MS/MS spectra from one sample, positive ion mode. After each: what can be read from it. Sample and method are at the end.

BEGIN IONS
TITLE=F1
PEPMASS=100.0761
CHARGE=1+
53.0394 2
55.0549 100 C4H7+
57.0706 70 C4H9+
72.0814 6 C4H10N+
82.0656 1
83.0496 70 C5H7O+
100.0760 79 C5H10NO+ precursor
END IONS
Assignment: The ion is C5H10NO+. (p = 1.00). Retention 3.4 min.

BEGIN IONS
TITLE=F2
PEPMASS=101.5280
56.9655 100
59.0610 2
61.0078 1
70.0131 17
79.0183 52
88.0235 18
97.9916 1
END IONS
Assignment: Not annotated. Retention 5.1 min.

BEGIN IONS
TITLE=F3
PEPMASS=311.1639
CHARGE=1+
55.0550 5 C4H7+
69.0704 10 C5H9+
83.0132 22 C4H3O2+
95.0858 10 C7H11+
157.0648 15 C11H9O+
171.0804 5 C12H11O+
187.0755 5 C12H11O2+
201.0909 7 C13H13O2+
211.0750 8 C14H11O2+
215.0699 22 C13H11O3+
225.0909 9 C15H13O2+
227.0704 7 C14H11O3+
229.0854 9 C14H13O3+
237.0914 7 C16H13O2+
241.0843 6
265.1590 6 C19H21O+
293.1530 15 C20H21O2+
311.1640 100 C20H23O3+ precursor
END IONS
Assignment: The ion is C20H23O3+. (p = 0.99). Retention 6.7 min.

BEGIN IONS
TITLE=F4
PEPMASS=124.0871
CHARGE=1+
80.0498 1 C5H6N+
83.0609 11 C4H7N2+
96.0445 5
101.0254 4
107.0605 4 C6H7N2+
111.9655 1
112.0394 1
119.0357 1
124.0870 100 C6H10N3+ precursor
END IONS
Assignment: The ion is C6H10N3+. Likely class: Diazines. (p = 1.00). Retention 3.6 min.

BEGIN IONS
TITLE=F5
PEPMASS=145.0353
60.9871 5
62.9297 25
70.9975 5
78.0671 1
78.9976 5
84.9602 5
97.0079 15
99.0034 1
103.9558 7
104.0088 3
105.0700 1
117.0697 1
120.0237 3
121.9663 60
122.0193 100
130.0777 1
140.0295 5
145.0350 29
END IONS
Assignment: Not annotated. Retention 7.0 min.

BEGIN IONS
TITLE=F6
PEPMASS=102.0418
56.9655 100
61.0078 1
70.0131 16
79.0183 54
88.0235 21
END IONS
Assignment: Unknown. Retention 3.8 min.

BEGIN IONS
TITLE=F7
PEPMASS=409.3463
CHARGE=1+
81.0703 20 C6H9+
93.0704 18 C7H9+
95.0859 28 C7H11+
105.0700 16 C8H9+
107.0856 29 C8H11+
109.1015 11 C8H13+
119.0858 16 C9H11+
121.1012 22 C9H13+
133.1016 13 C10H13+
135.1170 13 C10H15+
145.1008 11 C11H13+
147.1169 11 C11H15+
149.1323 24 C11H17+
163.1481 21 C12H19+
187.1474 13
255.2099 12
391.3363 11 C29H43+
409.3462 100 C29H45O+ precursor
END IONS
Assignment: The ion is C29H45O+. (p = 1.00). Retention 6.2 min.

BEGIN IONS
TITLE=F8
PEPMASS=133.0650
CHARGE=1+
55.0186 100 C3H3O+
79.0547 10 C6H7+
86.0969 2
87.1001 4
91.0546 12 C7H7+ benzyl/tropylium
95.0496 3 C6H7O+
99.0037 5
103.0545 12 C8H7+
105.0702 45 C8H9+
115.0544 82 C9H7+
122.0194 3
123.0226 4
133.0648 60 C9H9O+ precursor
END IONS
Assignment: [M+H]+ of cinnamaldehyde (C9H8O); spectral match. O=CC=Cc1ccccc1. Belongs to Phenylpropanoids and polyketides > Cinnamaldehydes. Retention 4.2 min.

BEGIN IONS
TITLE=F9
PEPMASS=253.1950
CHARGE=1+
81.0704 5 C6H9+
83.0861 5 C6H11+
91.0547 5 C7H7+
95.0860 8 C7H11+
105.0702 6 C8H9+
119.0857 17 C9H11+
131.0854 6 C10H11+
143.0857 5 C11H11+
145.1011 42 C11H13+
147.1167 10 C11H15+
155.0852 8 C12H11+
171.1166 6 C13H15+
183.1173 4 C14H15+
197.1324 5 C15H17+
211.1480 5 C16H19+
223.1478 7 C17H19+
238.1713 12 C18H22+•
253.1946 100 C19H25+ precursor
END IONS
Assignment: The ion is C19H25+. (p = 1.00). Retention 6.9 min.

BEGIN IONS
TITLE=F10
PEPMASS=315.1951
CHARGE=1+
55.0550 2 C4H7+
56.9655 8
67.0550 2 C5H7+
81.0704 3 C6H9+
84.9603 2
91.0546 3 C7H7+
95.0860 4 C7H11+
105.0702 6 C8H9+
107.0858 4 C8H11+
109.1015 3 C8H13+
119.0858 3 C9H11+
133.1010 2 C10H13+
143.0866 2 C11H11+
147.0807 11 C10H11O+
161.0957 12 C11H13O+
187.1124 2 C13H15O+
269.1900 3 C19H25O+
315.1941 100 C20H27O3+ precursor
END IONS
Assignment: The ion is C20H27O3+. (p = 1.00). Retention 5.7 min.

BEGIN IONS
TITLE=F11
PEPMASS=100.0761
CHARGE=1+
55.0186 7 C3H3O+
55.0549 81 C4H7+
56.0502 3
56.9655 3
57.0455 2
57.0706 49 C4H9+
58.0657 2
58.9615 8
59.9464 1
72.0449 5 C3H6NO+
72.0813 8 C4H10N+
82.0292 6
82.0657 2
83.0133 10
83.0246 5
83.0496 54 C5H7O+
83.0860 12
100.0760 100 C5H10NO+ precursor
END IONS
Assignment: The ion is C5H10NO+. (p = 1.00). Retention 3.8 min.

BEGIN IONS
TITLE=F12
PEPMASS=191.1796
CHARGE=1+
55.0550 12 C4H7+
69.0704 27 C5H9+
81.0704 13 C6H9+
93.0703 35 C7H9+
95.0860 46 C7H11+
105.0705 10 C8H9+
105.9632 13
107.0857 40 C8H11+
109.1014 30 C8H13+
121.1014 48 C9H13+
123.1172 6 C9H15+
135.1168 67 C10H15+
140.0301 6
149.1323 29 C11H17+
150.0262 5
167.9768 7
168.0245 7
191.1794 100 C14H23+ precursor
END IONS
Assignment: The ion is C14H23+. (p = 1.00). Retention 6.9 min.

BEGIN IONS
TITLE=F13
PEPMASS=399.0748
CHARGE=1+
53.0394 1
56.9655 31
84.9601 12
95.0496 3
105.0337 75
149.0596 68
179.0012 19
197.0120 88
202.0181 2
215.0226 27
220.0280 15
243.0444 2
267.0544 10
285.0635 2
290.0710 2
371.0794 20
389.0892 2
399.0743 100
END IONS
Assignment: No annotation. Retention 5.9 min.

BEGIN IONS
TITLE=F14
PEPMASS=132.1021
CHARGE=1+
69.0705 7 C5H9+
80.9932 1
86.0968 100 C5H12N+
91.0546 2
97.0079 6
99.0035 21
122.0193 46
132.1024 4 C6H14NO2+ precursor
END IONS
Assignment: Ion C6H14NO2+, likely [M+H]+ of C6H13NO2; structure open. Likely class: Carboxylic acids and derivatives. (p = 0.99). Retention 6.9 min.
Chance of each structure for C6H13NO2 [M+H]+: Leucine, CC(C)CC(N)C(=O)O: 30%; Isoleucine, CCC(C)C(N)C(=O)O: 13%; Norleucine, CCCCC(N)C(=O)O: 3%; something else: 54%

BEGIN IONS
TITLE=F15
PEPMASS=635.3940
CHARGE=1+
93.0702 17 C7H9+
95.0858 30 C7H11+
107.0858 22 C8H11+
119.0493 28 C8H7O+
119.0855 26 C9H11+
121.1013 21 C9H13+
133.1010 24 C10H13+
135.1166 19 C10H15+
145.1011 19 C11H13+
147.0440 100 C9H7O2+
147.1169 19 C11H15+
159.1169 23 C12H15+
165.0547 34 C9H9O3+
175.1477 18 C13H19+
201.1633 25 C15H21+
409.3114 22 C28H41O2+
435.3245 32
453.3350 25
END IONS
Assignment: Ion C39H55O7+, likely [M+H]+ of C39H54O7; structure open. (p = 0.97). Retention 6.7 min.

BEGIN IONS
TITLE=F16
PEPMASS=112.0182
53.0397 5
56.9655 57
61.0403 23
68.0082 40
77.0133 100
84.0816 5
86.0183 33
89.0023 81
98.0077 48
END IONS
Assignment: No annotation. Retention 4.3 min.

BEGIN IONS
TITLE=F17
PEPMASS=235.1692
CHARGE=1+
56.9654 4
57.0706 34 C4H9+
58.9611 1
81.0704 2 C6H9+
91.0546 6 C7H7+
93.0702 2 C7H9+
95.0858 2 C7H11+
99.9875 1
105.0700 1
107.0858 1
109.1013 1
119.0856 3 C9H11+
133.1011 1
147.1171 1
179.1064 25 C11H15O2+
189.1633 4 C14H21+
217.1585 2 C15H21O+
235.1690 100 C15H23O2+ precursor
END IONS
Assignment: The ion is C15H23O2+. (p = 1.00). Retention 6.5 min.

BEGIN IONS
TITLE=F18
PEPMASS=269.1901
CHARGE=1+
56.9656 17
57.0705 8 C4H9+
67.0548 7 C5H7+
69.0704 9 C5H9+
81.0704 17 C6H9+
93.0702 9 C7H9+
95.0860 9 C7H11+
105.0704 10 C8H9+
109.1013 10 C8H13+
119.0854 7 C9H11+
121.1015 6 C9H13+
131.0858 9 C10H11+
133.1011 7 C10H13+
145.1010 7 C11H13+
157.1011 7 C12H13+
187.1117 6 C13H15O+
213.1275 15 C15H17O+
269.1895 100 C19H25O+ precursor
END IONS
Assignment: The ion is C19H25O+. (p = 1.00). Retention 6.8 min.

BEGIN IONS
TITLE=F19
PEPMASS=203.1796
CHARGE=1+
57.0706 7 C4H9+
67.0549 12 C5H7+
69.0704 14 C5H9+
81.0704 26 C6H9+
91.0546 16 C7H7+
93.0702 14 C7H9+
95.0859 38 C7H11+
105.0702 66 C8H9+
107.0858 19 C8H11+
109.1013 31 C8H13+
119.0856 41 C9H11+
121.1013 17 C9H13+
123.1167 8 C9H15+
133.1012 35 C10H13+
147.1167 94 C11H15+
161.1325 23 C12H17+
175.1480 9 C13H19+
203.1794 100 C15H23+ precursor
END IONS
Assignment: The ion is C15H23+. (p = 1.00). Retention 6.4 min.

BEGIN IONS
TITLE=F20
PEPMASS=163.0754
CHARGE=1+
53.0392 2
91.0547 2
95.0495 5 C6H7O+
105.0337 100 C7H5O+
107.0856 4
139.9819 2
140.0297 13
163.0751 19 C10H11O2+ precursor
END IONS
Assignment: The ion is C10H11O2+. Possibly formed in the source. (p = 0.94). Retention 6.6 min.

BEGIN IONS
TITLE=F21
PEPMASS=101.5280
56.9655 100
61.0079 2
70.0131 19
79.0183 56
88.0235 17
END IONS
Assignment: No annotation. Retention 3.4 min.

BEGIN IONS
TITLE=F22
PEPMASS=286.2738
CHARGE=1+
56.0502 2
57.0705 7 C4H9+
58.0658 6 C3H8N+
70.0657 4 C4H8N+
71.0860 3
72.0813 2
85.1016 1
86.0604 22 C4H8NO+
100.0759 29 C5H10NO+
104.0708 1
118.0863 3
226.2517 1
262.9275 2
268.2628 100 C17H34NO+
286.2733 49 C17H36NO2+ precursor
END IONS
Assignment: Ion C17H36NO2+, likely [M+H]+ of C17H35NO2; structure open. (p = 0.90). Retention 5.6 min.

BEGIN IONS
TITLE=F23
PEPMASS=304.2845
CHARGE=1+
56.0502 10 C3H6N+
56.9654 1
57.0706 7 C4H9+
58.0658 6 C3H8N+
60.0450 2 C2H6NO+
71.0860 5 C5H11+
74.0606 11 C3H8NO+
85.1015 2 C6H13+
86.0604 2 C4H8NO+
88.0761 27 C4H10NO+
104.0710 1
113.0594 3 C6H9O2+
118.0864 6 C5H12NO2+
122.0813 10 C4H12NO3+
256.2629 28 C16H34NO+
262.9185 1
286.2733 2 C17H36NO2+
304.2839 100 C17H38NO3+ precursor
END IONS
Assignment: The ion is C17H38NO3+. Likely class: Organonitrogen compounds. (p = 0.98). Retention 5.5 min.

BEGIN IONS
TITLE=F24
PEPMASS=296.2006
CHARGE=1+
147.0913 3
150.1283 1
175.1230 1
197.0835 5 C13H11NO+•
198.0912 2
199.0992 2
211.0989 1
212.1067 48 C14H14NO+
226.1221 4 C15H16NO+
227.1301 13 C15H17NO+•
252.1492 3
272.9476 1
296.2001 100 C20H26NO+ precursor
END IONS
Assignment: The ion is C20H26NO+. Likely class: Quinolines and derivatives. (p = 1.00). Retention 5.0 min.

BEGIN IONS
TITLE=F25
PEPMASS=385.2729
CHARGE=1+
67.0549 21 C5H7+
79.0547 23 C6H7+
81.0703 33 C6H9+
91.0547 33 C7H7+
93.0703 90 C7H9+
95.0858 30 C7H11+
105.0702 42 C8H9+
107.0858 52 C8H11+
119.0855 30 C9H11+
131.0858 51 C10H11+
133.1009 26 C10H13+
135.1169 27 C10H15+
145.1010 52 C11H13+
187.1483 34 C14H19+
215.1429 18 C15H19O+
233.1533 94 C15H21O2+
339.2677 26 C24H35O+
385.2755 100 C25H37O3+ precursor
END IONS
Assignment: The ion is C25H37O3+. Likely class: Prenol lipids. (p = 1.00). Retention 6.8 min.

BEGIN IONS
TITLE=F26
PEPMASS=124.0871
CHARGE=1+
80.0500 1 C5H6N+
83.0608 11 C4H7N2+
90.0200 1
96.0447 3
96.0816 1
101.0256 3
107.0604 5 C6H7N2+
112.0396 1
124.0869 100 C6H10N3+ precursor
END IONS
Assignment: The ion is C6H10N3+. Likely class: Diazines. (p = 1.00). Retention 3.9 min.

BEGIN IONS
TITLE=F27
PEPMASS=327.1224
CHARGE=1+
56.9654 1
71.0176 1
91.0548 1
93.0705 1
135.0440 1
167.0335 2 C8H7O4+
180.0419 1
185.0950 2
241.0855 1
262.9278 2
269.0804 3 C16H13O4+
283.0961 2 C17H15O4+
284.1037 5 C17H16O4+•
295.0955 1
297.0755 3 C17H13O5+
311.0908 16 C18H15O5+
312.0984 36 C18H16O5+•
327.1220 100 C19H19O5+ precursor
END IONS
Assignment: The ion is C19H19O5+. Likely class: Flavonoids. (p = 1.00). Retention 7.0 min.

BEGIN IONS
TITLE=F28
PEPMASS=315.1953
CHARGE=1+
117.0700 6 C9H9+
129.0699 4 C10H9+
131.0855 6 C10H11+
143.0853 2 C11H11+
145.0646 8 C10H9O+
147.0802 7 C10H11O+
157.0646 6 C11H9O+
159.1167 3 C12H15+
171.0802 12 C12H11O+
173.0961 3 C12H13O+
187.1116 100 C13H15O+
199.1116 11 C14H15O+
209.1321 4 C16H17+
213.1271 9 C15H17O+
227.1427 6 C16H19O+
269.1895 7 C19H25O+
297.2976 2
315.1947 70 C20H27O3+ precursor
END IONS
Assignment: Level 2: 1,4a-dimethyl-9-oxo-7-propan-2-yl-3,4,10,10a-tetrahydro-2H-phenanthrene-1-carboxylic acid | C20H26O3 | [M+H]+ | CC(C)c1ccc2c(c1)C(=O)CC1C(C)(C(=O)O)CCCC21C. Compound class: Lipids and lipid-like molecules / Prenol lipids. Retention 6.1 min.

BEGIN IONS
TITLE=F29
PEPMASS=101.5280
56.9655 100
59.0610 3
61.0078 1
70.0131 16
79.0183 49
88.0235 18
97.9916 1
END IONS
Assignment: Unassigned. Retention 5.6 min.

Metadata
Acquired on: Q Exactive Plus
Sample: extract: methanol/dichloromethane/ethyl acetate/acetonitrile 1:1:1:1; state: CA; material: backyard soil; setting: city: Ladera Ranch; method: C18 reverse phase, positive mode, Q Exactive Plus
Data set: Universtiy of Oklahoma USA soils 2019
Accession: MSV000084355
